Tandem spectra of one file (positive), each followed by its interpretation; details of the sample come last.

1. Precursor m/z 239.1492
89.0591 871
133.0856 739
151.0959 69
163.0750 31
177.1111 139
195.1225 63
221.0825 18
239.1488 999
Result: Ion formula C10H23O6+; adduct and structure open. May be an in-source fragment. Elutes at 3.5 min.
Peak formulas, by exact mass: 89.0591 = C4H9O2+ loss of C6H14O4; 133.0856 = C6H13O3+ loss of C4H10O3; 151.0959 = C6H15O4+ loss of C4H8O2; 177.1111 = C8H17O4+ loss of C2H6O2; 195.1225 = C8H19O5+ loss of C2H4O; 239.1488 = C10H23O6+ (precursor)

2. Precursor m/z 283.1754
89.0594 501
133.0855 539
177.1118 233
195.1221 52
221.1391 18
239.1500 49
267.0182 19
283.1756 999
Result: [M+H]+, C12H26O7, OCCOCCOCCOCCOCCOCCO, Hexaethylene glycol [level 2]. Elutes at 3.7 min.
Peak formulas, by exact mass: 89.0594 = C4H9O2+ (*CCOCCO); 133.0855 = C6H13O3+ (*CCOCCOCCO); 177.1118 = C8H17O4+ (*CCOCCOCCOCCO); 195.1221 = C8H19O5+ (*OCCOCCOCCOCCO); 239.1500 = C10H23O6+ loss of C2H4O; 283.1756 = C12H27O7+ (precursor)

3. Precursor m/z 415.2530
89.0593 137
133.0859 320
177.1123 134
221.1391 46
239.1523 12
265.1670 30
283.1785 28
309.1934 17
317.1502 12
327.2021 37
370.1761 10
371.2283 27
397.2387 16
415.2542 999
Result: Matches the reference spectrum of Nonaethylene glycol. Formula C18H38O10, ion [M+H]+, structure OCCOCCOCCOCCOCCOCCOCCOCCOCCO. Elutes at 4.1 min.
Peak formulas, by exact mass: 89.0593 = C4H9O2+ (*CCOCCO); 133.0859 = C6H13O3+ (*CCOCCOCCO); 177.1123 = C8H17O4+ (*CCOCCOCCOCCO); 221.1391 = C10H21O5+ (*CCOCCOCCOCCOCCO); 327.2021 = C14H31O8+ (*OCCOCCOCCOCCOCCOCCOCCO); 371.2283 = C16H35O9+ loss of C2H4O; 415.2542 = C18H39O10+ (precursor)

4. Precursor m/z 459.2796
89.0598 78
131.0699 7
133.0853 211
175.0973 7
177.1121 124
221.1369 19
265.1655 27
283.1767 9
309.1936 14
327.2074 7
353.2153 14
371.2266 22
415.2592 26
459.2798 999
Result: Neutral formula C20H42O11 ([M+H]+); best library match decaethylene glycol, SMILES OCCOCCOCCOCCOCCOCCOCCOCCOCCOCCO. Elutes at 4.2 min.
Peak formulas, by exact mass: 89.0598 = C4H9O2+ (*CCOCCO); 131.0699 = C6H11O3+; 133.0853 = C6H13O3+ (*CCOCCOCCO); 175.0973 = C8H15O4+; 177.1121 = C8H17O4+ (*CCOCCOCCOCCO); 221.1369 = C10H21O5+ (*CCOCCOCCOCCOCCO); 265.1655 = C12H25O6+ (*CCOCCOCCOCCOCCOCCO); 283.1767 = C12H27O7+ (*OCCOCCOCCOCCOCCOCCO); 353.2153 = C16H33O8+ (*CCOCCOCCOCCOCCOCCOCCOCCO); 371.2266 = C16H35O9+ (*OCCOCCOCCOCCOCCOCCOCCOCCO); 459.2798 = C20H43O11+ (precursor)

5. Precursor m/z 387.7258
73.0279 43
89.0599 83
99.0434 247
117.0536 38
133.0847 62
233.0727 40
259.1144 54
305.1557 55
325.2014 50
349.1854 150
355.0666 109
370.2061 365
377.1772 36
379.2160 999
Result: Unknown. Elutes at 5.3 min.

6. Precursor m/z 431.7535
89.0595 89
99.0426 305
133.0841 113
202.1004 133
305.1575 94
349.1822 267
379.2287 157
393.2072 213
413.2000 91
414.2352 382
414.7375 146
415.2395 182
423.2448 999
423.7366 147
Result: No annotation. Elutes at 5.4 min.

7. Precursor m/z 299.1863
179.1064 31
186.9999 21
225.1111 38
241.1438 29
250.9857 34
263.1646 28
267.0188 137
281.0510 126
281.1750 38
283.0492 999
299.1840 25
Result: Unassigned. Elutes at 6.0 min.

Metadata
Organism: Escherichia coli
Acquired on: TripleTOF 6600
Strain: W3110
Time: 24 h (stationary phase)
Study: Multi-omics of E coli W3110 microbeMASST submission
Accession: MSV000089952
